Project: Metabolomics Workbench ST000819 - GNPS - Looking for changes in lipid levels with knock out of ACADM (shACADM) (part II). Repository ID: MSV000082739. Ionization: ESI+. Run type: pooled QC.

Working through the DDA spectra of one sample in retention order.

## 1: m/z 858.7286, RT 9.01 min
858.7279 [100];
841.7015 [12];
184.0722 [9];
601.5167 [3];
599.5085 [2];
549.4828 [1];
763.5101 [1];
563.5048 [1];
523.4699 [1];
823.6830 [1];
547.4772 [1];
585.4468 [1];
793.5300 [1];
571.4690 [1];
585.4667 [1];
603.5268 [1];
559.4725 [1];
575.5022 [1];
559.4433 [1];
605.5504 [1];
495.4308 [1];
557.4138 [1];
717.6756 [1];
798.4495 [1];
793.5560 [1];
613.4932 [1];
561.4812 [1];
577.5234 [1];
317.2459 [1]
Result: Lipid: PC O-42:1 (C50H100NO7P, [M+H]+).
Annotated peaks: m/z 563.5048 C36H67O4+; m/z 577.5234 C37H69O4+; m/z 585.4667 C34H66O5P+; m/z 605.5504 C39H73O4+; m/z 717.6756 C47H89O4+; m/z 858.7279 precursor

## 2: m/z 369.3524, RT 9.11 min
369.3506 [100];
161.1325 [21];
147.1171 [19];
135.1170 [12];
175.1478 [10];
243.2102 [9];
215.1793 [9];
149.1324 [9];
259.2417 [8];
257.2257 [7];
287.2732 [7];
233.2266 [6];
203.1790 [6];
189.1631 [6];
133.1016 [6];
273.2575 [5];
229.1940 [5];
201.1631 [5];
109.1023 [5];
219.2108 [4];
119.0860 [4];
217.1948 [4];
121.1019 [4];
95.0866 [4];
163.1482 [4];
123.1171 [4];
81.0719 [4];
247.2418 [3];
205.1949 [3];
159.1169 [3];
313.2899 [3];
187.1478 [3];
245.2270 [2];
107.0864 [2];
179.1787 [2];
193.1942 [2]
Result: Ion formula C27H45+; adduct and structure open.
Annotated peaks: m/z 95.0866 C7H11+; m/z 107.0864 C8H11+; m/z 109.1023 C8H13+; m/z 119.0860 C9H11+; m/z 121.1019 C9H13+; m/z 123.1171 C9H15+; m/z 133.1016 C10H13+; m/z 135.1170 C10H15+; m/z 147.1171 C11H15+; m/z 149.1324 C11H17+; m/z 159.1169 C12H15+; m/z 161.1325 C12H17+; m/z 163.1482 C12H19+; m/z 175.1478 C13H19+; m/z 187.1478 C14H19+; m/z 203.1790 C15H23+; m/z 205.1949 C15H25+; m/z 215.1793 C16H23+; m/z 217.1948 C16H25+; m/z 219.2108 C16H27+; m/z 233.2266 C17H29+; m/z 243.2102 C18H27+; m/z 245.2270 C18H29+; m/z 247.2418 C18H31+; m/z 257.2257 C19H29+; m/z 259.2417 C19H31+; m/z 273.2575 C20H33+ (loss of C7H12); m/z 287.2732 C21H35+ (loss of C6H10); m/z 313.2899 C23H37+ (loss of C4H8); m/z 369.3506 precursor

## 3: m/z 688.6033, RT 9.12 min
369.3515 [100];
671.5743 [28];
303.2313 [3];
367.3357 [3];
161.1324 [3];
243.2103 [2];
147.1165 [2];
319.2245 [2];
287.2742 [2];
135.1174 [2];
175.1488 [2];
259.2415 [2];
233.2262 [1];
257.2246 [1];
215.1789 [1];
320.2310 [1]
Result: Lipid: CE 20:5 (C47H74O2, [M+NH4]+).
Annotated peaks: m/z 369.3515 C27H45+; m/z 671.5743 C47H75O2+ (loss of NH3)

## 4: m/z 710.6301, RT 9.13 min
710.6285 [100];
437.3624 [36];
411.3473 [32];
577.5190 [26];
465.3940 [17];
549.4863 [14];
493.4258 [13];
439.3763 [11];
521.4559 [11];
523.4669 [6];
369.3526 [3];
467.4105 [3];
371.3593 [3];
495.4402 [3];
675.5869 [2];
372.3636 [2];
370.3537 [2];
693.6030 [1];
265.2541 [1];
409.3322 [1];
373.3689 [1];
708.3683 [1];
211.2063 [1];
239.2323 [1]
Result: triacylglycerol; TG 40:1; C43H80O6; [M+NH4]+.
Annotated peaks: m/z 369.3526 C27H45+; m/z 372.3636 C26H46N+; m/z 411.3473 C25H47O4+; m/z 437.3624 C27H49O4+; m/z 465.3940 C29H53O4+; m/z 467.4105 C29H55O4+; m/z 493.4258 C31H57O4+; m/z 495.4402 C31H59O4+; m/z 521.4559 C33H61O4+; m/z 549.4863 C35H65O4+; m/z 577.5190 C37H69O4+; m/z 710.6285 precursor

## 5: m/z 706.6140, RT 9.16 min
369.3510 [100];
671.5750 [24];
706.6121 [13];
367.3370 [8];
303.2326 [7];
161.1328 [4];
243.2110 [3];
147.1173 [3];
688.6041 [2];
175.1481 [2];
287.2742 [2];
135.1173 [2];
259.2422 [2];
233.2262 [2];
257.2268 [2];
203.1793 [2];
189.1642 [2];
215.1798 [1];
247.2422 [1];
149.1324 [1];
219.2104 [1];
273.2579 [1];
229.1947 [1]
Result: Lipid CE 20:4;O (C47H76O3, [M+NH4]+); chains and positions are not fixed.
Annotated peaks: m/z 303.2326 C20H31O2+; m/z 367.3370 C27H43+; m/z 369.3510 C27H45+; m/z 671.5750 C47H75O2+ (loss of H2O + NH3); m/z 706.6121 precursor
